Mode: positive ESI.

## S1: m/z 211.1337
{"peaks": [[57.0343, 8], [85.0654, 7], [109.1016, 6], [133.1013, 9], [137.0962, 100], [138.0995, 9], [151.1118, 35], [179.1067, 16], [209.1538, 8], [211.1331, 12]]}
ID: Ion formula C12H19O3+; adduct and structure open. It comes off at 465 s.
Peak assignments: 57.0343 C3H5O+; 85.0654 C5H9O+; 109.1016 C8H13+; 133.1013 C10H13+ (loss of C2H6O3); 137.0962 C9H13O+ (loss of C3H6O2); 151.1118 C10H15O+ (loss of C2H4O2); 179.1067 C11H15O2+ (loss of CH4O); 211.1331 C12H19O3+ precursor

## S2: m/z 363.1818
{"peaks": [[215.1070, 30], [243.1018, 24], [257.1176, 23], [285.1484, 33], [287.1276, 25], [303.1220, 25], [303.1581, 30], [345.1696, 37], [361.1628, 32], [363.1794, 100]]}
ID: Ion C20H27O6+, likely [M+H]+ of C20H26O6; structure open. It comes off at 462 s.
Peak assignments: 215.1070 C14H15O2+; 243.1018 C15H15O3+; 257.1176 C16H17O3+; 285.1484 C18H21O3+ (loss of C2H6O3); 287.1276 C17H19O4+ (loss of C3H8O2); 345.1696 C20H25O5+ (loss of H2O); 363.1794 C20H27O6+ precursor

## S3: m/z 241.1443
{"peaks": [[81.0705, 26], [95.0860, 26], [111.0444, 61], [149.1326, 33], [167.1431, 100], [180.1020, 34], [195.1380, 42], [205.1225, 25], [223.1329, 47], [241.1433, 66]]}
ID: Ion formula C13H21O4+; adduct and structure open. It comes off at 469 s.
Peak assignments: 81.0705 C6H9+; 95.0860 C7H11+; 111.0444 C6H7O2+; 149.1326 C11H17+ (loss of C2H4O4); 167.1431 C11H19O+ (loss of C2H2O3); 195.1380 C12H19O2+ (loss of CH2O2); 205.1225 C13H17O2+ (loss of 2 H2O); 223.1329 C13H19O3+ (loss of H2O); 241.1433 C13H21O4+ precursor

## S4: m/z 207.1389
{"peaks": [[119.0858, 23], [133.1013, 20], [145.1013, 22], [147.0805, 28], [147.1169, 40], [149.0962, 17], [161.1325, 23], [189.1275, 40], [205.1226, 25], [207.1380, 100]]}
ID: Ion formula C13H19O2+; adduct and structure open. It comes off at 459 s.
Peak assignments: 119.0858 C9H11+ (loss of C4H8O2); 133.1013 C10H13+ (loss of C3H6O2); 145.1013 C11H13+ (loss of C2H6O2); 147.0805 C10H11O+ (loss of C3H8O); 147.1169 C11H15+ (loss of C2H4O2); 149.0962 C10H13O+ (loss of C3H6O); 161.1325 C12H17+ (loss of CH2O2); 189.1275 C13H17O+ (loss of H2O); 207.1380 C13H19O2+ precursor

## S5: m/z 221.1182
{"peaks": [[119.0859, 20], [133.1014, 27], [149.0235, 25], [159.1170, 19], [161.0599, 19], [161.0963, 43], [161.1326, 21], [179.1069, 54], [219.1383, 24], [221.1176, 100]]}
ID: Ion C13H17O3+, likely [M+H]+ of C13H16O3; structure open. It comes off at 477 s.
Peak assignments: 119.0859 C9H11+; 133.1014 C10H13+ (loss of C3H4O3); 149.0235 C8H5O3+ (loss of C5H12); 159.1170 C12H15+ (loss of CH2O3); 161.0599 C10H9O2+ (loss of C3H8O); 161.0963 C11H13O+ (loss of C2H4O2); 179.1069 C11H15O2+ (loss of C2H2O); 221.1176 C13H17O3+ precursor

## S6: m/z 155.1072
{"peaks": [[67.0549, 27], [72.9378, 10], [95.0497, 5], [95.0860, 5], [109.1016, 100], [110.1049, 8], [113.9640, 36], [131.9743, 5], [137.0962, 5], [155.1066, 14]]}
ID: Ion C9H15O2+, likely [M+H]+ of C9H14O2; structure open. It comes off at 464 s.
Peak assignments: 67.0549 C5H7+ (loss of C4H8O2); 95.0497 C6H7O+ (loss of C3H8O); 95.0860 C7H11+ (loss of C2H4O2); 109.1016 C8H13+ (loss of CH2O2); 137.0962 C9H13O+ (loss of H2O); 155.1066 C9H15O2+ precursor

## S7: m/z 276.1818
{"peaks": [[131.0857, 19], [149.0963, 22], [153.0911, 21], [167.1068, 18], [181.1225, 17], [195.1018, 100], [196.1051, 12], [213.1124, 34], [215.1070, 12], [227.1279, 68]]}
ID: Ion C13H26NO5+, likely [M+NH4]+ of C13H22O5; structure open. It comes off at 461 s.
Peak assignments: 131.0857 C10H11+; 149.0963 C10H13O+; 167.1068 C10H15O2+; 181.1225 C11H17O2+ (loss of C2H9NO3); 195.1018 C11H15O3+ (loss of C2H11NO2); 213.1124 C11H17O4+ (loss of C2H9NO); 227.1279 C12H19O4+ (loss of CH7NO)

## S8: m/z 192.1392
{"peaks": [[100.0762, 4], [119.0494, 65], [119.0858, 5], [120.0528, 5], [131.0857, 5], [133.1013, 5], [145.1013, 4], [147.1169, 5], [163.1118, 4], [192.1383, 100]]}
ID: C12H17NO, [M+H]+: DEET or an isomer (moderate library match). CCN(CC)C(=O)c1cccc(C)c1. Class: Benzenoids > Benzene and substituted derivatives. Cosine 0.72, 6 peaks. It comes off at 474 s.
Peak assignments: 100.0762 C5H10NO+ (loss of C7H8); 119.0494 C8H7O+ (loss of C4H11N); 192.1383 C12H18NO+ precursor

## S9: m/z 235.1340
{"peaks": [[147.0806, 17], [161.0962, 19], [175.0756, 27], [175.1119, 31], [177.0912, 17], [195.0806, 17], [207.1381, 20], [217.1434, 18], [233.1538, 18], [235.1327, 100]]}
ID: Ion formula C14H19O3+; adduct and structure open. It comes off at 478 s.
Peak assignments: 147.0806 C10H11O+ (loss of C4H8O2); 161.0962 C11H13O+ (loss of C3H6O2); 175.0756 C11H11O2+ (loss of C3H8O); 175.1119 C12H15O+ (loss of C2H4O2); 177.0912 C11H13O2+ (loss of C3H6O); 207.1381 C13H19O2+ (loss of CO); 235.1327 C14H19O3+ precursor

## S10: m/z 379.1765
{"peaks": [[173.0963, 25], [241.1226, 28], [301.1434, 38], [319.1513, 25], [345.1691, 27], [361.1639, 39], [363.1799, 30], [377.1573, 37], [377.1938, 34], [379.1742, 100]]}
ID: Ion C20H27O7+, likely [M+H]+ of C20H26O7; structure open. It comes off at 469 s.
Peak assignments: 173.0963 C12H13O+; 241.1226 C16H17O2+; 301.1434 C18H21O4+ (loss of C2H6O3); 361.1639 C20H25O6+ (loss of H2O); 379.1742 C20H27O7+ precursor

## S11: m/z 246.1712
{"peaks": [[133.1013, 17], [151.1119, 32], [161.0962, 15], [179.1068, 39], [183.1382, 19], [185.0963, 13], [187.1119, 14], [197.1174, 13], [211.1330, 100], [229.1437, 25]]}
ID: Ion C12H24NO4+, likely [M+NH4]+ of C12H20O4; structure open. It comes off at 478 s.
Peak assignments: 133.1013 C10H13+; 151.1119 C10H15O+ (loss of C2H9NO3); 161.0962 C11H13O+ (loss of CH11NO3); 179.1068 C11H15O2+ (loss of CH9NO2); 183.1382 C11H19O2+ (loss of CH5NO2); 197.1174 C11H17O3+ (loss of CH7NO); 211.1330 C12H19O3+ (loss of H2O + NH3); 229.1437 C12H21O4+ (loss of NH3)

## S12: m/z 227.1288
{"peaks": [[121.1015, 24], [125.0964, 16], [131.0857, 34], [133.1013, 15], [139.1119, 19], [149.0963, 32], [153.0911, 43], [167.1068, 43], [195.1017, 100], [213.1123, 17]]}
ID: Ion formula C12H19O4+; adduct and structure open. It comes off at 461 s.
Peak assignments: 121.1015 C9H13+; 125.0964 C8H13O+; 131.0857 C10H11+ (loss of C2H8O4); 133.1013 C10H13+ (loss of C2H6O4); 139.1119 C9H15O+ (loss of C3H4O3); 149.0963 C10H13O+ (loss of C2H6O3); 153.0911 C9H13O2+ (loss of C3H6O2); 167.1068 C10H15O2+ (loss of C2H4O2); 195.1017 C11H15O3+ (loss of CH4O); 213.1123 C11H17O4+ (loss of CH2)

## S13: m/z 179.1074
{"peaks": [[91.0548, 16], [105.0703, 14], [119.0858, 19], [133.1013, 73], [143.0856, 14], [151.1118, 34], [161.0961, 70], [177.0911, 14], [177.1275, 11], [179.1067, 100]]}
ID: Ion formula C11H15O2+; adduct and structure open. It comes off at 470 s.
Peak assignments: 91.0548 C7H7+ (loss of C4H8O2); 105.0703 C8H9+ (loss of C3H6O2); 119.0858 C9H11+ (loss of C2H4O2); 133.1013 C10H13+ (loss of CH2O2); 143.0856 C11H11+ (loss of 2 H2O); 151.1118 C10H15O+ (loss of CO); 161.0961 C11H13O+ (loss of H2O); 179.1067 C11H15O2+ precursor

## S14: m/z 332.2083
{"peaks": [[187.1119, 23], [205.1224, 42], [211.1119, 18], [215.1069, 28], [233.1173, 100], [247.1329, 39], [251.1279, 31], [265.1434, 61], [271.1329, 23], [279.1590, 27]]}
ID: Ion C16H30NO6+, likely [M+NH4]+ of C16H26O6; structure open. It comes off at 462 s.
Peak assignments: 187.1119 C13H15O+; 205.1224 C13H17O2+; 215.1069 C14H15O2+; 233.1173 C14H17O3+ (loss of C2H13NO3); 247.1329 C15H19O3+ (loss of CH11NO3); 251.1279 C14H19O4+ (loss of C2H11NO2); 265.1434 C15H21O4+ (loss of CH9NO2); 279.1590 C16H23O4+ (loss of 2 H2O + NH3)

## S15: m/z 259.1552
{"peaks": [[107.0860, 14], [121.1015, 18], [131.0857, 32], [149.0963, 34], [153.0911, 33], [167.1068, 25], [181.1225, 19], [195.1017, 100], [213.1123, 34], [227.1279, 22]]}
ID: Ion C13H23O5+, likely [M+H]+ of C13H22O5; structure open. It comes off at 461 s.
Peak assignments: 107.0860 C8H11+; 121.1015 C9H13+; 131.0857 C10H11+; 149.0963 C10H13O+; 153.0911 C9H13O2+; 167.1068 C10H15O2+ (loss of C3H8O3); 181.1225 C11H17O2+ (loss of C2H6O3); 195.1017 C11H15O3+ (loss of C2H8O2); 213.1123 C11H17O4+ (loss of C2H6O); 227.1279 C12H19O4+ (loss of CH4O)

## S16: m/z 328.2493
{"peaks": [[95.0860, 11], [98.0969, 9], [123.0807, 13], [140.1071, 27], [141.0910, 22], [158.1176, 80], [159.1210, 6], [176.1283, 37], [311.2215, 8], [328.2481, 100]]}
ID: C18H33NO4, [M+H]+: CC1CCCCCCCC(=O)NC(CC(C)C)C(O)CC(=O)O1 or an isomer (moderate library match). It comes off at 476 s.
Peak assignments: 123.0807 C8H11O+; 140.1071 C8H14NO+; 158.1176 C8H16NO2+; 176.1283 C8H18NO3+; 328.2481 C18H34NO4+ precursor

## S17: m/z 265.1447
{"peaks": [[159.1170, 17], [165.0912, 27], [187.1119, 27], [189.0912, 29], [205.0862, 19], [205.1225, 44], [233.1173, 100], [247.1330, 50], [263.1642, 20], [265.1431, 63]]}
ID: Ion formula C15H21O4+; adduct and structure open. It comes off at 462 s.
Peak assignments: 159.1170 C12H15+; 165.0912 C10H13O2+; 187.1119 C13H15O+ (loss of C2H6O3); 189.0912 C12H13O2+ (loss of C3H8O2); 205.0862 C12H13O3+ (loss of C3H8O); 205.1225 C13H17O2+ (loss of C2H4O2); 233.1173 C14H17O3+ (loss of CH4O); 247.1330 C15H19O3+ (loss of H2O); 265.1431 C15H21O4+ precursor

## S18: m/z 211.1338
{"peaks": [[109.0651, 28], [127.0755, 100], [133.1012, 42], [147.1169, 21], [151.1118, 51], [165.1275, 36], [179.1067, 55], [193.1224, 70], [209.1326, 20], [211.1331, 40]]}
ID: Ion formula C12H19O3+; adduct and structure open. It comes off at 471 s.
Peak assignments: 109.0651 C7H9O+; 127.0755 C7H11O2+ (loss of C5H8O); 133.1012 C10H13+ (loss of C2H6O3); 147.1169 C11H15+ (loss of CH2O2 + H2O); 151.1118 C10H15O+ (loss of C2H4O2); 165.1275 C11H17O+ (loss of CH2O2); 179.1067 C11H15O2+ (loss of CH4O); 193.1224 C12H17O2+ (loss of H2O); 211.1331 C12H19O3+ precursor

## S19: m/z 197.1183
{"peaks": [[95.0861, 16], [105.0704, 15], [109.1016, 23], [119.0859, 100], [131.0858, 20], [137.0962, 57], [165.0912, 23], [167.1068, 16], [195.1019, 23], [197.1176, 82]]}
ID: Ion formula C11H17O3+; adduct and structure open. It comes off at 461 s.
Peak assignments: 95.0861 C7H11+; 105.0704 C8H9+ (loss of C3H8O3); 109.1016 C8H13+ (loss of C3H4O3); 119.0859 C9H11+ (loss of C2H6O3); 131.0858 C10H11+ (loss of CH6O3); 137.0962 C9H13O+ (loss of C2H4O2); 165.0912 C10H13O2+ (loss of CH4O); 167.1068 C10H15O2+ (loss of CH2O); 197.1176 C11H17O3+ precursor

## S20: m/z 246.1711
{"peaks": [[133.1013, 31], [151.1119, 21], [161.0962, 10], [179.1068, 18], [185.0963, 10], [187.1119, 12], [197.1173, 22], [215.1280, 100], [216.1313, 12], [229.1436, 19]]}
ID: Ion C12H24NO4+, likely [M+NH4]+ of C12H20O4; structure open. It comes off at 466 s.
Peak assignments: 133.1013 C10H13+; 151.1119 C10H15O+ (loss of C2H9NO3); 161.0962 C11H13O+ (loss of CH11NO3); 179.1068 C11H15O2+ (loss of CH9NO2); 197.1173 C11H17O3+ (loss of CH7NO); 215.1280 C11H19O4+ (loss of CH5N); 229.1436 C12H21O4+ (loss of NH3)

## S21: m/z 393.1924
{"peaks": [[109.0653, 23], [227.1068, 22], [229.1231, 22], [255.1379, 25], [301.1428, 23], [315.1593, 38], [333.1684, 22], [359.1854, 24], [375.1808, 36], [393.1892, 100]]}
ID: No confident match or formula. It comes off at 477 s.

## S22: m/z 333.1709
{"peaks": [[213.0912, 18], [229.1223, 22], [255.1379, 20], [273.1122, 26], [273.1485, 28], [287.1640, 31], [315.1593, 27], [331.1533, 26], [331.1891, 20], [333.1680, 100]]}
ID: Not annotated. It comes off at 467 s.

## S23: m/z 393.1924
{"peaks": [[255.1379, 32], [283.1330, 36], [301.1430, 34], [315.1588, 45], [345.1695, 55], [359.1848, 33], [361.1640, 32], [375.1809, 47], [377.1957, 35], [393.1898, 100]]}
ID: Ion formula probably C21H29O7+. It comes off at 461 s.
Peak assignments: 255.1379 C17H19O2+; 283.1330 C18H19O3+; 301.1430 C18H21O4+ (loss of C3H8O3); 315.1588 C19H23O4+ (loss of C2H6O3); 345.1695 C20H25O5+ (loss of CH4O2); 361.1640 C20H25O6+ (loss of CH4O); 375.1809 C21H27O6+ (loss of H2O); 393.1898 C21H29O7+ precursor

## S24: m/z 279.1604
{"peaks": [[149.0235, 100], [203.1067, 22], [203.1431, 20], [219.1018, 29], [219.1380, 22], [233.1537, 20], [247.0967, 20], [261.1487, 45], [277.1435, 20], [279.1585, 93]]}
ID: Ion C16H23O4+, likely [M+H]+ of C16H22O4; structure open. It comes off at 475 s.
Candidates for C16H22O4 [M+H]+, with the chance of each: Dibutyl phthalate, CCCCOC(=O)c1ccccc1C(=O)OCCCC: 0.16; CC(=O)OCc1c(C)c(C)c(C)c(COC(C)=O)c1C: 0.03; other: 0.81
Peak assignments: 149.0235 C8H5O3+; 203.1067 C13H15O2+ (loss of C3H8O2); 203.1431 C14H19O+ (loss of C2H4O3); 219.1018 C13H15O3+ (loss of C3H8O); 219.1380 C14H19O2+ (loss of C2H4O2); 233.1537 C15H21O2+ (loss of CH2O2); 261.1487 C16H21O3+ (loss of H2O); 279.1585 C16H23O4+ precursor

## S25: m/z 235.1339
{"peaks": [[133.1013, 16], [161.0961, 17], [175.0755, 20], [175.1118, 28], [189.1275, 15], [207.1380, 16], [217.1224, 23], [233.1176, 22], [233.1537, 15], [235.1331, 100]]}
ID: Ion formula C14H19O3+; adduct and structure open. It comes off at 470 s.
Peak assignments: 133.1013 C10H13+; 161.0961 C11H13O+ (loss of C3H6O2); 175.0755 C11H11O2+ (loss of C3H8O); 175.1118 C12H15O+ (loss of C2H4O2); 189.1275 C13H17O+ (loss of CH2O2); 207.1380 C13H19O2+ (loss of CO); 217.1224 C14H17O2+ (loss of H2O); 235.1331 C14H19O3+ precursor

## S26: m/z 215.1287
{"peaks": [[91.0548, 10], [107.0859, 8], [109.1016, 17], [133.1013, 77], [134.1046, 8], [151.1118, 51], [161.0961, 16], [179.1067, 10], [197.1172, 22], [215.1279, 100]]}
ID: Ion formula C11H19O4+; adduct and structure open. Possibly an in-source product of S20. It comes off at 467 s.
Peak assignments: 91.0548 C7H7+; 107.0859 C8H11+; 109.1016 C8H13+; 133.1013 C10H13+ (loss of CH6O4); 151.1118 C10H15O+ (loss of CH2O2 + H2O); 161.0961 C11H13O+ (loss of 3 H2O); 179.1067 C11H15O2+ (loss of 2 H2O); 197.1172 C11H17O3+ (loss of H2O); 215.1279 C11H19O4+ precursor

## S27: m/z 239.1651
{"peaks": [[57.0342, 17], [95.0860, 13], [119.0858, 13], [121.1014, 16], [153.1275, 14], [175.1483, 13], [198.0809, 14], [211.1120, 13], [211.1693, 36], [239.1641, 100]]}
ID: Ion formula C14H23O3+; adduct and structure open. It comes off at 465 s.
Peak assignments: 57.0342 C3H5O+; 95.0860 C7H11+; 119.0858 C9H11+; 121.1014 C9H13+; 153.1275 C10H17O+ (loss of C4H6O2); 175.1483 C13H19+ (loss of CH2O2 + H2O); 211.1693 C13H23O2+ (loss of CO); 239.1641 C14H23O3+ precursor

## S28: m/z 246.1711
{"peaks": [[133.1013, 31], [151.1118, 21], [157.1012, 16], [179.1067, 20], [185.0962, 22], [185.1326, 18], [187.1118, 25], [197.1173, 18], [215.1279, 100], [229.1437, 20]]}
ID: Ion C12H24NO4+, likely [M+NH4]+ of C12H20O4; structure open. It comes off at 472 s.
Peak assignments: 133.1013 C10H13+; 151.1118 C10H15O+ (loss of C2H9NO3); 157.1012 C12H13+ (loss of H11NO4); 179.1067 C11H15O2+ (loss of CH9NO2); 197.1173 C11H17O3+ (loss of CH7NO); 215.1279 C11H19O4+ (loss of CH5N); 229.1437 C12H21O4+ (loss of NH3)

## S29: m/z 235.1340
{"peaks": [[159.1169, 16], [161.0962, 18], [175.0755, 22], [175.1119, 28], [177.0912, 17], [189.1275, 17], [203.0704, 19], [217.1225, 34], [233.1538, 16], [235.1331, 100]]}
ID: Ion formula C14H19O3+; adduct and structure open. It comes off at 459 s.
Peak assignments: 159.1169 C12H15+ (loss of C2H4O3); 161.0962 C11H13O+ (loss of C3H6O2); 175.0755 C11H11O2+ (loss of C3H8O); 175.1119 C12H15O+ (loss of C2H4O2); 177.0912 C11H13O2+ (loss of C3H6O); 189.1275 C13H17O+ (loss of CH2O2); 217.1225 C14H17O2+ (loss of H2O); 235.1331 C14H19O3+ precursor

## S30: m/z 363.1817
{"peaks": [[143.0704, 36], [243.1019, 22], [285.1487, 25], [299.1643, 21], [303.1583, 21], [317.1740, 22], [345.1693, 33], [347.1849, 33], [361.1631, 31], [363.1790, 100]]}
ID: No annotation. It comes off at 473 s.

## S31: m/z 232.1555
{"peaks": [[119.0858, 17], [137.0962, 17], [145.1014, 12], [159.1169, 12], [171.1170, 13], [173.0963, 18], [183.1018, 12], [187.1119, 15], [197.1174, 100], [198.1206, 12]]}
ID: Ion C11H22NO4+, likely [M+NH4]+ of C11H18O4; structure open. It comes off at 462 s.
Peak assignments: 119.0858 C9H11+; 137.0962 C9H13O+ (loss of C2H9NO3); 183.1018 C10H15O3+ (loss of CH7NO); 197.1174 C11H17O3+ (loss of H2O + NH3)

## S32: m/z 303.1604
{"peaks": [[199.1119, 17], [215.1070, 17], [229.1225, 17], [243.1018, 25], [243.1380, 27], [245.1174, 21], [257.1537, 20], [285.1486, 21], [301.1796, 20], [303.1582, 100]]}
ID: Ion formula C18H23O4+; adduct and structure open. It comes off at 475 s.
Peak assignments: 199.1119 C14H15O+; 215.1070 C14H15O2+ (loss of C4H8O2); 229.1225 C15H17O2+ (loss of C3H6O2); 243.1018 C15H15O3+ (loss of C3H8O); 243.1380 C16H19O2+ (loss of C2H4O2); 245.1174 C15H17O3+ (loss of C3H6O); 257.1537 C17H21O2+ (loss of CH2O2); 285.1486 C18H21O3+ (loss of H2O); 303.1582 C18H23O4+ precursor

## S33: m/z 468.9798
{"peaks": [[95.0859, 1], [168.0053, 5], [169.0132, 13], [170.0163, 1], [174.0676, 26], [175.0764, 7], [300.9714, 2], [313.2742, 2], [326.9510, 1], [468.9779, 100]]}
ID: Not annotated. It comes off at 469 s.

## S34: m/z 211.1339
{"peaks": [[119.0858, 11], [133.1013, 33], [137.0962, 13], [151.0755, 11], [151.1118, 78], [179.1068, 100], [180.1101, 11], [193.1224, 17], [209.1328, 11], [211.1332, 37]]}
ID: Ion formula C12H19O3+; adduct and structure open. It comes off at 460 s.
Peak assignments: 119.0858 C9H11+ (loss of C3H8O3); 133.1013 C10H13+ (loss of C2H6O3); 137.0962 C9H13O+ (loss of C3H6O2); 151.0755 C9H11O2+ (loss of C3H8O); 151.1118 C10H15O+ (loss of C2H4O2); 179.1068 C11H15O2+ (loss of CH4O); 193.1224 C12H17O2+ (loss of H2O); 211.1332 C12H19O3+ precursor

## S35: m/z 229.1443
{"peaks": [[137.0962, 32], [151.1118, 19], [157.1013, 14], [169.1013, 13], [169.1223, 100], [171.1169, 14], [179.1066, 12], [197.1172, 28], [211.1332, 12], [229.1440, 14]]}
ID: Ion formula C12H21O4+; adduct and structure open. It comes off at 465 s.
Peak assignments: 137.0962 C9H13O+ (loss of C3H8O3); 151.1118 C10H15O+ (loss of C2H6O3); 157.1013 C12H13+ (loss of H8O4); 169.1223 C10H17O2+ (loss of C2H4O2); 179.1066 C11H15O2+ (loss of CH6O2); 197.1172 C11H17O3+ (loss of CH4O); 211.1332 C12H19O3+ (loss of H2O); 229.1440 C12H21O4+ precursor

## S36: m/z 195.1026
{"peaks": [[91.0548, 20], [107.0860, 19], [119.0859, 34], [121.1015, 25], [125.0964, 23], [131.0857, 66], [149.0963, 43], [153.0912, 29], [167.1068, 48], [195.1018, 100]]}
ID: Ion formula C11H15O3+; adduct and structure open. It comes off at 461 s.
Peak assignments: 91.0548 C7H7+; 107.0860 C8H11+ (loss of C3H4O3); 119.0859 C9H11+ (loss of C2H4O3); 121.1015 C9H13+ (loss of C2H2O3); 125.0964 C8H13O+ (loss of C3H2O2); 131.0857 C10H11+ (loss of CH2O2 + H2O); 149.0963 C10H13O+ (loss of CH2O2); 153.0912 C9H13O2+ (loss of C2H2O); 167.1068 C10H15O2+ (loss of CO); 195.1018 C11H15O3+ precursor

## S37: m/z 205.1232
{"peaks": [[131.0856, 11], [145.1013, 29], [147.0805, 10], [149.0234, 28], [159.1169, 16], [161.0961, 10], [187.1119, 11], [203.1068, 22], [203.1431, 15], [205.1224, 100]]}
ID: Ion formula C13H17O2+; adduct and structure open. It comes off at 472 s.
Peak assignments: 131.0856 C10H11+ (loss of C3H6O2); 145.1013 C11H13+ (loss of C2H4O2); 147.0805 C10H11O+ (loss of C3H6O); 159.1169 C12H15+ (loss of CH2O2); 161.0961 C11H13O+ (loss of C2H4O); 187.1119 C13H15O+ (loss of H2O); 205.1224 C13H17O2+ precursor

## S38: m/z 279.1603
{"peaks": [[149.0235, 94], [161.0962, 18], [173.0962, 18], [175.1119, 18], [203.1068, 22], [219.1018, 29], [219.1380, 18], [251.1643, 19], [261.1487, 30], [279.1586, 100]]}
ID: Ion C16H23O4+, likely [M+H]+ of C16H22O4; structure open. It comes off at 466 s.
Peak assignments: 149.0235 C8H5O3+; 161.0962 C11H13O+; 173.0962 C12H13O+; 175.1119 C12H15O+; 203.1068 C13H15O2+ (loss of C3H8O2); 219.1018 C13H15O3+ (loss of C3H8O); 219.1380 C14H19O2+ (loss of C2H4O2); 251.1643 C15H23O3+ (loss of CO); 261.1487 C16H21O3+ (loss of H2O); 279.1586 C16H23O4+ precursor

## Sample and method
Listed for the study as a whole: Synechococcus, environmental samples
MS platform: Q Exactive HF-X
Preparation in this study: Solid-phase extracted (PPL) marine DOM samples; LC-MS/MS on Q Exactive HF-X, positive ionisation, MS2 acquisition.
This injection: method: positive mode, MS2, Q Exactive HF-X
Dataset: DOM Interlab-LCMS 2021 - lab 18
